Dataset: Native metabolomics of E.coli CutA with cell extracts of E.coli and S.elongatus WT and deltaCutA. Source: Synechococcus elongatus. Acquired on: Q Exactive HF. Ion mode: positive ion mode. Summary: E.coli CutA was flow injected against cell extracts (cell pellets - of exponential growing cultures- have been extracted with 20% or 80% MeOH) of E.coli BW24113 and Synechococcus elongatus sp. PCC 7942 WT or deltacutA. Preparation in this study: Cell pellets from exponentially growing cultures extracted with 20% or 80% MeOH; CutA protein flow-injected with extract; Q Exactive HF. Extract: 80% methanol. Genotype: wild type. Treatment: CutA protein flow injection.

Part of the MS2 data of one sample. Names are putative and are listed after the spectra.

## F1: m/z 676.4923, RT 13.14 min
55.055 -> 150 C4H7+; 57.071 -> 385 C4H9+; 67.055 -> 273 C5H7+; 69.071 -> 361 C5H9+; 71.086 -> 334 C5H11+; 81.071 -> 417 C6H9+; 83.086 -> 300 C6H11+; 85.102 -> 211 C6H13+; 95.086 -> 474 C7H11+; 97.102 -> 179 C7H13+; 109.102 -> 231 C8H13+; 121.102 -> 160 C9H13+; 123.117 -> 156 C9H15+; 535.473 -> 999
## F2: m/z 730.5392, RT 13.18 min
55.055 -> 301 C4H7+; 57.071 -> 157 C4H9+; 67.055 -> 346 C5H7+; 69.071 -> 539 C5H9+; 81.071 -> 447 C6H9+; 83.086 -> 410 C6H11+; 93.070 -> 142 C7H9+; 95.086 -> 551 C7H11+; 97.102 -> 253 C7H13+; 107.086 -> 118 C8H11+; 109.102 -> 229 C8H13+; 121.102 -> 249 C9H13+; 135.117 -> 198 C10H15+; 589.520 -> 999
## F3: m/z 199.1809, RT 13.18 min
55.055 -> 28; 72.045 -> 59 C3H6NO+; 72.929 -> 25; 74.097 -> 999 C4H12N+; 83.086 -> 77 C6H11+; 100.076 -> 284 C5H10NO+; 199.181 -> 211 C11H23N2O+ precursor
## F4: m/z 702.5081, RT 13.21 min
55.055 -> 228 C4H7+; 67.055 -> 321 C5H7+; 69.071 -> 429 C5H9+; 81.071 -> 433 C6H9+; 83.086 -> 385 C6H11+; 93.071 -> 136 C7H9+; 95.086 -> 413 C7H11+; 97.102 -> 229 C7H13+; 107.086 -> 112 C8H11+; 109.102 -> 181 C8H13+; 121.102 -> 229 C9H13+; 135.117 -> 215 C10H15+; 149.133 -> 113 C11H17+; 561.489 -> 999
## F5: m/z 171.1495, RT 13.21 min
55.055 -> 97 C4H7+; 64.083 -> 24; 72.045 -> 999 C3H6NO+; 83.086 -> 244 C6H11+; 89.072 -> 961 C3H9N2O+; 100.113 -> 50 C6H14N+; 128.063 -> 29; 171.150 -> 812 C9H19N2O+ precursor
## F6: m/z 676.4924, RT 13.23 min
55.055 -> 119 C4H7+; 57.071 -> 404 C4H9+; 67.055 -> 244 C5H7+; 69.071 -> 341 C5H9+; 71.086 -> 310 C5H11+; 81.071 -> 357 C6H9+; 83.086 -> 269 C6H11+; 85.102 -> 194 C6H13+; 95.086 -> 405 C7H11+; 97.102 -> 127 C7H13+; 109.102 -> 221 C8H13+; 121.102 -> 128 C9H13+; 135.117 -> 145 C10H15+; 535.473 -> 999 C34H63O4+
## F7: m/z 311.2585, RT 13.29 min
55.055 -> 559 C4H7+; 57.034 -> 480 C3H5O+; 57.071 -> 326 C4H9+; 67.055 -> 447 C5H7+; 69.071 -> 999 C5H9+; 81.071 -> 579 C6H9+; 83.086 -> 753 C6H11+; 93.070 -> 268 C7H9+; 95.086 -> 516 C7H11+; 97.102 -> 435 C7H13+; 107.086 -> 209 C8H11+; 121.102 -> 313 C9H13+; 135.117 -> 246 C10H15+; 311.258 -> 559 C19H35O3+ precursor
## F8: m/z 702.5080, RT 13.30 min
55.055 -> 284 C4H7+; 57.071 -> 136 C4H9+; 67.055 -> 353 C5H7+; 69.071 -> 547 C5H9+; 79.055 -> 142 C6H7+; 81.071 -> 510 C6H9+; 83.086 -> 458 C6H11+; 93.071 -> 194 C7H9+; 95.086 -> 511 C7H11+; 97.102 -> 242 C7H13+; 109.102 -> 193 C8H13+; 121.102 -> 303 C9H13+; 135.117 -> 280 C10H15+; 561.489 -> 999 C36H65O4+
## F9: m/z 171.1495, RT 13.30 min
55.055 -> 105 C4H7+; 72.045 -> 919 C3H6NO+; 83.086 -> 201 C6H11+; 89.072 -> 999 C3H9N2O+; 100.113 -> 56 C6H14N+; 119.061 -> 27; 171.150 -> 857 C9H19N2O+ precursor
## F10: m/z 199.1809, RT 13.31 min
60.888 -> 27; 65.096 -> 22; 72.045 -> 59 C3H6NO+; 74.097 -> 999 C4H12N+; 83.086 -> 83 C6H11+; 100.076 -> 264 C5H10NO+; 199.181 -> 182 C11H23N2O+ precursor
## F11: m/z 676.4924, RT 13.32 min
55.055 -> 163 C4H7+; 57.071 -> 409 C4H9+; 67.055 -> 261 C5H7+; 69.071 -> 314 C5H9+; 71.086 -> 281 C5H11+; 81.071 -> 344 C6H9+; 83.086 -> 253 C6H11+; 85.102 -> 196 C6H13+; 95.086 -> 405 C7H11+; 97.102 -> 144 C7H13+; 109.102 -> 208 C8H13+; 121.102 -> 137 C9H13+; 135.117 -> 121 C10H15+; 535.473 -> 999 C34H63O4+
## F12: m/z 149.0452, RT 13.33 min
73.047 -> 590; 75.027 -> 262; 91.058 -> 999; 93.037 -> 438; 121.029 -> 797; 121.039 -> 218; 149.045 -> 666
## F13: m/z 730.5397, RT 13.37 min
55.055 -> 265 C4H7+; 57.071 -> 118 C4H9+; 67.055 -> 359 C5H7+; 69.071 -> 489 C5H9+; 81.071 -> 481 C6H9+; 83.086 -> 387 C6H11+; 95.086 -> 560 C7H11+; 97.102 -> 345 C7H13+; 109.102 -> 272 C8H13+; 121.101 -> 187 C9H13+; 135.117 -> 203 C10H15+; 149.133 -> 122 C11H17+; 294.280 -> 121 C19H36NO+; 589.521 -> 999 C38H69O4+
## F14: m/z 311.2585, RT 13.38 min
55.055 -> 562 C4H7+; 57.034 -> 362 C3H5O+; 57.071 -> 308 C4H9+; 67.055 -> 422 C5H7+; 69.071 -> 999 C5H9+; 81.071 -> 550 C6H9+; 83.086 -> 641 C6H11+; 93.070 -> 243 C7H9+; 95.086 -> 436 C7H11+; 97.102 -> 351 C7H13+; 107.086 -> 168 C8H11+; 121.101 -> 248 C9H13+; 135.117 -> 250 C10H15+; 311.258 -> 528 C19H35O3+ precursor
## F15: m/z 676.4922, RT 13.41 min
55.055 -> 156 C4H7+; 57.071 -> 447 C4H9+; 67.055 -> 309 C5H7+; 69.071 -> 329 C5H9+; 71.086 -> 320 C5H11+; 81.071 -> 450 C6H9+; 83.086 -> 288 C6H11+; 85.102 -> 159 C6H13+; 95.086 -> 441 C7H11+; 97.101 -> 156 C7H13+; 109.102 -> 190 C8H13+; 123.117 -> 139 C9H15+; 135.117 -> 154 C10H15+; 535.473 -> 999
## F16: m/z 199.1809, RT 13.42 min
55.055 -> 25; 72.045 -> 51 C3H6NO+; 74.097 -> 999 C4H12N+; 83.086 -> 64 C6H11+; 100.076 -> 261 C5H10NO+; 117.102 -> 24; 199.180 -> 228 C11H23N2O+ precursor
## F17: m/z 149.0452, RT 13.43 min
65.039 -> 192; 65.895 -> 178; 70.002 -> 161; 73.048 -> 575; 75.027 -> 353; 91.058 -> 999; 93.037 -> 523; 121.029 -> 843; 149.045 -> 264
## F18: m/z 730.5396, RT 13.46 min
55.055 -> 281 C4H7+; 57.071 -> 93 C4H9+; 67.055 -> 392 C5H7+; 69.071 -> 503 C5H9+; 81.071 -> 449 C6H9+; 83.086 -> 406 C6H11+; 95.086 -> 421 C7H11+; 97.102 -> 245 C7H13+; 109.101 -> 276 C8H13+; 121.102 -> 216 C9H13+; 135.118 -> 185 C10H15+; 149.133 -> 129 C11H17+; 294.279 -> 118; 589.520 -> 999 C38H69O4+
## F19: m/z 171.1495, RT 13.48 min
55.055 -> 106 C4H7+; 72.045 -> 899 C3H6NO+; 83.086 -> 232 C6H11+; 89.072 -> 999 C3H9N2O+; 100.113 -> 27; 171.149 -> 811 C9H19N2O+ precursor
## F20: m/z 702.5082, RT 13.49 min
55.055 -> 219 C4H7+; 67.055 -> 368 C5H7+; 69.071 -> 555 C5H9+; 79.055 -> 146 C6H7+; 81.071 -> 498 C6H9+; 83.086 -> 405 C6H11+; 93.071 -> 162 C7H9+; 95.086 -> 484 C7H11+; 97.102 -> 265 C7H13+; 107.086 -> 135 C8H11+; 109.102 -> 150 C8H13+; 121.102 -> 308 C9H13+; 135.117 -> 217 C10H15+; 561.489 -> 999 C36H65O4+

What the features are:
F1 (676.4923): Level 3: PE 31:1 | C36H70NO8P | [M+H]+.
F2 (730.5392): Level 3: PE 35:2 | C40H76NO8P | [M+H]+.
F3 (199.1809): Likely formula C11H22N2O ([M+H]+, ion C11H23N2O+). Likely class: Organic carbonic acids and derivatives. Confidence 0.96.
Candidates for C11H22N2O [M+H]+, with the chance of each: 3-cyclohexyl-1,1-diethylurea, CCN(CC)C(=O)NC1CCCCC1 (0.20); none of these (0.80)
F4 (702.5081): [M+H]+ of PE 33:2, C38H72NO8P (rule-based lipid annotation).
F5 (171.1495): Likely formula C9H18N2O ([M+H]+, ion C9H19N2O+). Confidence 0.90.
Candidates for C9H18N2O [M+H]+, with the chance of each: 3-Cyclohexyl-1,1-dimethylurea, CN(C)C(=O)NC1CCCCC1 (0.28); none of these (0.72)
F6 (676.4924): [M+H]+ of PE 31:1, C36H70NO8P (rule-based lipid annotation).
F7 (311.2585): Ion formula C19H35O3+; adduct and structure open. Likely class: Glycerolipids.
F8 (702.5080): Fragments are those of a phosphatidylethanolamine. Mass fits PE 33:2, C38H72NO8P, as [M+H]+.
F9 (171.1495): Likely formula C9H18N2O ([M+H]+, ion C9H19N2O+). Confidence 0.90.
Candidates for C9H18N2O [M+H]+, with the chance of each: 3-Cyclohexyl-1,1-dimethylurea, CN(C)C(=O)NC1CCCCC1 (0.28); none of these (0.72)
F10 (199.1809): Likely formula C11H22N2O ([M+H]+, ion C11H23N2O+). Likely class: Organic carbonic acids and derivatives.
Candidates for C11H22N2O [M+H]+, with the chance of each: 3-cyclohexyl-1,1-diethylurea, CCN(CC)C(=O)NC1CCCCC1 (0.20); none of these (0.80)
F11 (676.4924): Lipid: PE 31:1 (C36H70NO8P, [M+H]+).
F12 (149.0452): No annotation.
F13 (730.5397): [M+H]+ of PE 35:2, C40H76NO8P (rule-based lipid annotation). Sum composition; the individual chains are not resolved.
F14 (311.2585): Ion formula C19H35O3+; adduct and structure open. Likely class: Glycerolipids. Confidence 1.00.
F15 (676.4922): Fragments are those of a phosphatidylethanolamine. Mass fits PE 31:1, C36H70NO8P, as [M+H]+.
F16 (199.1809): Likely formula C11H22N2O ([M+H]+, ion C11H23N2O+). Likely class: Organic carbonic acids and derivatives.
Candidates for C11H22N2O [M+H]+, with the chance of each: 3-cyclohexyl-1,1-diethylurea, CCN(CC)C(=O)NC1CCCCC1 (0.20); none of these (0.80)
F17 (149.0452): Not annotated.
F18 (730.5396): PE 35:2, C40H76NO8P, [M+H]+; phosphatidylethanolamine by its class-specific fragments.
F19 (171.1495): Likely formula C9H18N2O ([M+H]+, ion C9H19N2O+). Confidence 0.91.
Candidates for C9H18N2O [M+H]+, with the chance of each: 3-Cyclohexyl-1,1-dimethylurea, CN(C)C(=O)NC1CCCCC1 (0.28); none of these (0.72)
F20 (702.5082): [M+H]+ of PE 33:2, C38H72NO8P (rule-based lipid annotation).
